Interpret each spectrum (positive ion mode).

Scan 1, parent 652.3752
84.0810	69
87.0442	58	C4H7O2+
89.0598	999	C4H9O2+
91.8913	41
133.0863	604	C6H13O3+
135.8450	46
160.8488	55
173.1966	45
177.1126	124	C8H17O4+
203.7923	45
275.9087	45
402.7530	47
503.3068	71	C22H47O12+
515.2122	51
Call: C27H58NO16+; most likely C27H54O16 as [M+NH4]+. No structure assigned. Likely class: Organooxygen compounds. (p = 0.93). Retention 2.6 min.
Possible structures for C27H54O16 [M+NH4]+ (probability): OCCOCCOCCOCCOCCOCCOCCOCCOCCOCCOCCOC1OCC(O)C(O)C1O (in silico): 0.13; OCCOCCOCCOCCOCCOCCOCCOCCOCCOCCOCCOC1OC(CO)C(O)C1O (in silico): 0.03; COC(=O)C(O)C(O)COCCOCCOCCOCCOCCOCCOCCOCCOCCOCCOCCO (in silico): 0.03; not listed: 0.81

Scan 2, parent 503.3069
59.0496	63	C3H7O+
67.0546	42	C5H7+
87.0442	199	C4H7O2+
89.0598	991	C4H9O2+ (*CCOCCO)
103.0391	999	C4H7O3+
103.0755	84	C5H11O2+
109.1014	177	C8H13+
127.1120	174	C8H15O+
131.0706	65	C6H11O3+
133.0862	539	C6H13O3+ (*CCOCCOCCO)
147.0655	98	C6H11O4+
177.1124	88	C8H17O4+ (*CCOCCOCCOCCO)
235.1178	45	C10H19O6+
Call: C22H46O12, seen as [M+H]+; assigned to undecaethylene glycol, OCCOCCOCCOCCOCCOCCOCCOCCOCCOCCOCCO. (p = 0.95). Retention 2.7 min.
Possible structures for C22H46O12 [M+H]+ (probability): undecaethylene glycol, OCCOCCOCCOCCOCCOCCOCCOCCOCCOCCOCCO: 0.95; not listed: 0.05

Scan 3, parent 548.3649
87.0442	84	C4H7O2+
89.0598	999	C4H9O2+
90.0631	41
133.0862	613	C6H13O3+
134.0895	45
177.1124	163	C8H17O4+
Call: C24H54NO12+; most likely C24H50O12 as [M+NH4]+. No structure assigned. Likely class: Organooxygen compounds. (p = 0.95). Retention 2.7 min.
Possible structures for C24H50O12 [M+NH4]+ (probability): CCOCCOCCOCCOCCOCCOCCOCCOCCOCCOCCOCCO (in silico): 0.13; not listed: 0.87

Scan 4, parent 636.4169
87.0442	159	C4H7O2+
89.0598	999	C4H9O2+
133.0863	542	C6H13O3+
177.1125	90	C8H17O4+
Call: C28H62NO14+; most likely C28H58O14 as [M+NH4]+. No structure assigned. (p = 0.94). Retention 2.8 min.
Possible structures for C28H58O14 [M+NH4]+ (probability): CCOCCOCCOCCOCCOCCOCCOCCOCCOCCOCCOCCOCCOCCO: 0.19; OCCOCCOCCOCCOCCOCCOCCCCOCCOCCOCCOCCOCCOCCO (in silico): 0.13; not listed: 0.68

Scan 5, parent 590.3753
89.0598	269	C4H9O2+
115.0756	999	C6H11O2+
116.0789	57
133.0862	136	C6H13O3+
180.1024	55	C10H14NO2+
343.1654	163
Call: C26H56NO13+; most likely C26H52O13 as [M+NH4]+. No structure assigned. (p = 0.93). Retention 3.5 min.
Possible structures for C26H52O13 [M+NH4]+ (probability): CCCC(=O)OCCOCCOCCOCCOCCOCCOCCOCCOCCOCCOCCO: 0.34; C=COCCOCCOCCOCCOCCOCCOCCOCCOCCOCCOCCOCCO: 0.09; CC(C)C(=O)OCCOCCOCCOCCOCCOCCOCCOCCOCCOCCOCCO (in silico): 0.04; not listed: 0.53

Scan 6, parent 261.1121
59.0497	88	C3H7O+
71.0495	42	C4H7O+
81.0701	86	C6H9+
91.8909	84
96.0808	46
99.0442	44	C5H7O2+
101.0599	55	C5H9O2+
105.0700	258	C8H9+
113.0598	107	C6H9O2+
119.0860	68	C9H11+
121.0652	84	C8H9O+
121.1015	52	C9H13+
124.0760	394
127.0758	42	C7H11O2+
131.0497	166	C9H7O+
132.0572	129	C9H8O+•
138.0919	117
149.0600	999	C9H9O2+
150.0634	124
169.0863	58	C9H13O3+ (C6H4O lost)
191.1072	51	C12H15O2+ (C3H2O2 lost)
209.1174	43
227.1282	78
261.1122	186	C15H17O4+ (precursor)
Call: The ion is C15H17O4+. (p = 1.00). Retention 3.5 min.

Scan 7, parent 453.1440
178.0779	65
180.0810	133	C13H10N+
190.0655	130	C14H8N+
206.0842	70
207.0920	999	C14H11N2+
208.0955	137
219.0533	73	C8H12ClN2O3+
235.0980	312	C14H11N4+
236.1018	40
Call: The ion is C22H22ClN6O3+. (p = 0.93). Retention 3.5 min.

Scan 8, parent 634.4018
87.0441	47	C4H7O2+
89.0598	292	C4H9O2+
115.0756	999	C6H11O2+
116.0790	52
118.0864	48
133.0862	186	C6H13O3+
180.1024	116	C10H14NO2+
Call: C28H60NO14+; most likely C28H56O14 as [M+NH4]+. No structure assigned. (p = 0.96). Retention 3.5 min.
Possible structures for C28H56O14 [M+NH4]+ (probability): CCCC(=O)OCCOCCOCCOCCOCCOCCOCCOCCOCCOCCOCCOCCO: 0.48; CC(C)C(=O)OCCOCCOCCOCCOCCOCCOCCOCCOCCOCCOCCOCCO (in silico): 0.04; not listed: 0.48

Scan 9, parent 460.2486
69.0702	999	C5H9+
70.0735	252
91.0543	188	C7H7+
95.0856	125	C7H11+
99.0441	119	C5H7O2+
107.0856	128	C8H11+
109.0649	112	C7H9O+
109.1013	116	C8H13+
111.1170	320	C8H15+
113.0963	157	C7H13O+
115.0756	185	C6H11O2+
119.0859	132	C9H11+
125.0964	157	C8H13O+
129.0699	105	C10H9+
131.0859	655	C10H11+
133.1012	120	C10H13+
149.0964	126	C10H13O+
165.0913	107	C10H13O2+
180.1021	819	C10H14NO2+
191.0705	112	C11H11O3+
202.9626	155
220.9730	208
262.1592	182	C19H20N+
424.2270	595	C29H30NO2+ (2 H2O lost)
425.2303	194
442.2380	848	C29H32NO3+ (H2O lost)
443.2424	276
460.2485	794	C29H34NO4+ (precursor)
Call: Precursor ion composition C29H34NO4+; no structure assigned. Retention 3.6 min.

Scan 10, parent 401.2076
81.0701	80	C6H9+
89.0597	184
95.0856	121	C7H11+
97.0648	69	C6H9O+
99.0441	116	C5H7O2+
99.0554	621	C4H7N2O+
107.0856	82	C8H11+
108.0445	75	C6H6NO+
111.0805	77	C7H11O+
123.0555	103	C6H7N2O+
125.0712	508	C6H9N2O+
125.0964	105	C8H13O+
133.0861	72
137.0713	999	C7H9N2O+
137.0964	73	C9H13O+
138.0747	90
161.0965	74	C11H13O+
165.0913	87	C10H13O2+
168.1022	104	C9H14NO2+
231.1382	90	C15H19O2+
259.1332	78	C16H19O3+
267.1592	72	C15H23O4+
277.1434	352	C16H21O4+
278.1463	82
286.1077	68	C16H16NO4+
349.2009	88
384.1804	337	C22H26NO5+ (NH3 lost)
385.1841	87
Call: The ion is C22H29N2O5+. (p = 0.94). Retention 3.6 min.

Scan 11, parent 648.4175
89.0598	199	C4H9O2+
129.0913	999	C7H13O2+
130.0946	62
133.0863	108	C6H13O3+
Call: C29H62NO14+; most likely C29H58O14 as [M+NH4]+. No structure assigned. (p = 0.99). Retention 3.7 min.
Possible structures for C29H58O14 [M+NH4]+ (probability): CCC(C)C(=O)OCCOCCOCCOCCOCCOCCOCCOCCOCCOCCOCCOCCO: 0.18; CC(C)CC(=O)OCCOCCOCCOCCOCCOCCOCCOCCOCCOCCOCCOCCO (in silico): 0.06; CCCCC(=O)OCCOCCOCCOCCOCCOCCOCCOCCOCCOCCOCCOCCO (in silico): 0.05; not listed: 0.71

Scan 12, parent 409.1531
95.0857	41	C7H11+
165.0101	47	C9H6ClO+
165.0912	52	C10H13O2+
170.0602	172	C11H8NO+
178.0422	51	C10H9ClN+
180.0813	62	C13H10N+
190.0655	69	C14H8N+
202.0865	68	C12H12NO2+
206.0369	378	C11H9ClNO+
207.0920	329	C14H11N2+
208.0340	52
208.0609	95	C10H10NO4+
208.0954	67
213.0788	42	C10H14ClN2O+
220.0524	248	C12H11ClNO+
235.0980	362
236.1015	82
238.0630	999	C12H13ClNO2+
239.0669	134
240.0599	156
248.0476	88	C13H11ClNO2+
294.0893	416	C15H17ClNO3+
295.0931	71
296.0860	80
347.2212	100
348.2247	50
377.1261	68	C19H22ClN2O4+ (CH4O lost)
Call: C20H25ClN2O5, seen as [M+H]+; assigned to amlodipine, CCOC(=O)C1=C(COCCN)NC(C)=C(C(=O)OC)C1c1ccccc1Cl. (p = 0.95). Retention 3.8 min.
Possible structures for C20H25ClN2O5 [M+H]+ (probability): amlodipine, CCOC(=O)C1=C(COCCN)NC(C)=C(C(=O)OC)C1c1ccccc1Cl: 0.95; not listed: 0.05

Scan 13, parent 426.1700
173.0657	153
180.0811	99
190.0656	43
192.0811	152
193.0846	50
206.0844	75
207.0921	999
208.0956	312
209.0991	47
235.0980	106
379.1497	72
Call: No confident match or formula. Retention 4.0 min.

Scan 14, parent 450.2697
55.0547	124	C4H7+
67.0547	56	C5H7+
69.0702	63	C5H9+
79.0545	53	C6H7+
81.0701	95	C6H9+
83.0858	96	C6H11+
95.0856	54	C7H11+
97.1013	419	C7H13+
99.0442	45	C5H7O2+
107.0857	123	C8H11+
109.1013	51	C8H13+
125.0964	607	C8H13O+
133.1015	77	C10H13+
135.0809	70	C9H11O+
143.1071	86	C8H15O2+
146.0578	94
153.0914	75	C9H13O2+
171.1018	214	C9H15O3+
180.1022	267	C10H14NO2+
189.1126	530	C9H17O4+
223.0868	87
227.1280	957	C12H19O4+
228.1317	74
245.1386	999	C12H21O5+
246.1422	76
397.2226	93	C21H33O7+ (2 H2O + NH3 lost)
415.2329	293	C21H35O8+ (H2O + NH3 lost)
416.2381	47
Call: The ion is C21H40NO9+. (p = 1.00). Retention 4.0 min.

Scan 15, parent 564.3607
87.0443	119	C4H7O2+
89.0598	999	C4H9O2+
90.0633	45
99.0442	43	C5H7O2+
124.0759	41
131.0706	52	C6H11O3+
133.0863	493	C6H13O3+
134.0896	41
177.1125	118	C8H17O4+
180.1022	350	C10H14NO2+
303.1704	70
Call: The ion is C24H54NO13+. (p = 1.00). Retention 4.1 min.

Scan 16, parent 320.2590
55.0547	18	C4H7+
67.0547	13	C5H7+
69.0702	24	C5H9+
80.0497	202	C5H6N+
81.0530	13
81.0701	48	C6H9+
83.0856	16	C6H11+
91.8922	10
93.0700	11	C7H9+
95.0856	47	C7H11+
97.1014	11	C7H13+
101.0599	15	C5H9O2+
107.0858	13	C8H11+
109.1015	39	C8H13+
121.1014	10	C9H13+
123.0806	16	C8H11O+
123.1171	10	C9H15+
133.1014	23	C10H13+
135.1174	14	C10H15+
147.1172	11	C11H15+
151.1119	22	C10H15O+
169.0860	10
169.1226	13	C10H17O2+
187.0971	17
199.1701	15	C12H23O2+
220.2059	32	C15H26N+
265.2169	10	C17H29O2+ (C3H5N lost)
320.2587	999	C20H34NO2+ (precursor)
Call: The ion is C20H34NO2+. (p = 1.00). Retention 4.1 min.

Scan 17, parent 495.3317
55.0548	139	C4H7+
67.0546	199	C5H7+
69.0702	230	C5H9+
79.0545	168	C6H7+
81.0701	679	C6H9+
85.0649	249	C5H9O+
93.0700	217	C7H9+
95.0856	410	C7H11+
99.0806	470	C6H11O+
107.0857	237	C8H11+
109.1014	330	C8H13+
111.0806	147	C7H11O+
119.0858	138	C9H11+
121.1015	274	C9H13+
133.1016	176	C10H13+
135.0808	168	C9H11O+
135.1171	202	C10H15+
137.0966	164	C9H13O+
145.1016	140	C11H13+
147.1174	162	C11H15+
149.0964	999	C10H13O+
157.1015	148	C12H13+
159.1172	161	C12H15+
165.0912	219	C10H13O2+
175.1120	218	C12H15O+
189.1275	518	C13H17O+
203.1433	197	C14H19O+
207.0921	177
Call: The ion is C28H47O7+. (p = 0.97). Retention 4.1 min.

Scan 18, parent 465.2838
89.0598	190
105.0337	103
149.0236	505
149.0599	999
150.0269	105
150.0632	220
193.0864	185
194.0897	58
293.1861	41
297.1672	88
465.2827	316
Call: Unassigned. Retention 4.3 min.

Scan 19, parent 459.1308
69.0703	114	C5H9+
81.0701	136	C6H9+
93.0699	71	C7H9+
95.0857	128	C7H11+
107.0857	84	C8H11+
109.1015	107	C8H13+
121.1015	71	C9H13+
123.1171	68	C9H15+
133.1015	93	C10H13+
135.1170	68	C10H15+
144.0811	116	C10H10N+
149.0965	345	C10H13O+
159.1169	67	C12H15+
181.0503	105
189.1278	160	C13H17O+
207.0921	317
225.0404	84
229.0739	112
315.1680	167
358.1210	999
359.1241	234
360.1180	168
372.1248	75	C21H20ClN3Na+ (CHN3O2 lost)
387.1349	601
388.1383	154
415.1414	251	C21H21ClN6Na+ (CO2 lost)
416.1135	151
459.1312	421	C22H21ClN6NaO2+ (precursor)
Call: C22H21ClN6O2, seen as [M+Na]+; assigned to Losartan carboxylic acid, CCCCc1nc(Cl)c(C(=O)O)n1Cc1ccc(-c2ccccc2-c2nn[nH]n2)cc1. (p = 0.96). Retention 4.3 min.
Possible structures for C22H21ClN6O2 [M+Na]+ (probability): Losartan carboxylic acid, CCCCc1nc(Cl)c(C(=O)O)n1Cc1ccc(-c2ccccc2-c2nn[nH]n2)cc1: 0.96; not listed: 0.04

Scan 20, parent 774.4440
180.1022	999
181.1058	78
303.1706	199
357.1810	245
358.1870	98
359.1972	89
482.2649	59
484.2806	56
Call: Unassigned. Retention 4.3 min.

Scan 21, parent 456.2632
55.0548	62	C4H7+
57.0704	84	C4H9+
69.0703	999	C5H9+
71.0859	133	C5H11+
111.1170	251	C8H15+
129.1277	86	C8H17O+
180.9804	52	C4H5O6S+
198.9911	104	C4H7O7S+
Call: C20H42NO8S+; most likely C20H38O8S as [M+NH4]+. No structure assigned. (p = 0.98). Retention 4.5 min.

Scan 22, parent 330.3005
69.0702	53	C5H9+
83.0494	43	C5H7O+
83.0858	50	C6H11+
95.0856	51	C7H11+
149.0599	109
212.2377	999	C14H30N+
213.2412	157
277.2166	57
295.2271	46
312.2900	76	C19H38NO2+ (H2O lost)
Call: C19H40NO3+; most likely C19H39NO3 as [M+H]+. No structure assigned. (p = 0.77). Retention 4.5 min.

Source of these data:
Organism or sample type: Homo sapiens
MS platform: Q Exactive
Study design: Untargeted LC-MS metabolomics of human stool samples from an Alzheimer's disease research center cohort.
Material: stool
Data set: U19 Stanford ADRC Samples
Accession: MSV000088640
